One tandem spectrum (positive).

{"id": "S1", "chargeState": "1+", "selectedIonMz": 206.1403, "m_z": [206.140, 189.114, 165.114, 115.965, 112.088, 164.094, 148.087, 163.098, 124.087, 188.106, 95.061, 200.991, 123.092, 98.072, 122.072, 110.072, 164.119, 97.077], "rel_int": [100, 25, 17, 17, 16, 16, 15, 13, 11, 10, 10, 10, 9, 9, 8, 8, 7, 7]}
The ion is C10H16N5+. Observed at 10.1 min.
Peaks:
  206.140 C10H16N5+ precursor
  189.114 C10H13N4+ loss of NH3
  188.106 C10H12N4+•
  165.114 C8H13N4+ loss of C2H3N
  164.119 C9H14N3+ loss of CH2N2
  164.094 C7H10N5+ loss of C3H6
  163.098 C8H11N4+ loss of C2H5N
  148.087 C8H10N3+ loss of C2H6N2
  124.087 C6H10N3+ loss of C4H6N2
  123.092 C7H11N2+ loss of C3H5N3
  122.072 C6H8N3+ loss of C4H8N2
  112.088 C5H10N3+ loss of C5H6N2
  110.072 C5H8N3+ loss of C5H8N2
  98.072 C4H8N3+
  97.077 C5H9N2+
  95.061 C5H7N2+

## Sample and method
Species named by the depositors: Homo sapiens
Mass spectrometer: Q Exactive
Study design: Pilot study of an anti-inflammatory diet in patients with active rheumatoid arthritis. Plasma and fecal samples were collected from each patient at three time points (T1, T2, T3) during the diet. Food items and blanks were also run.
This injection: extract: methanol-water (1:1); method: C18 reverse phase, ESI positive, Q Exactive
Study: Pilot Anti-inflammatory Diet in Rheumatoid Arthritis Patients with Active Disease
Keywords: rheumatoid arthritis, diet
MassIVE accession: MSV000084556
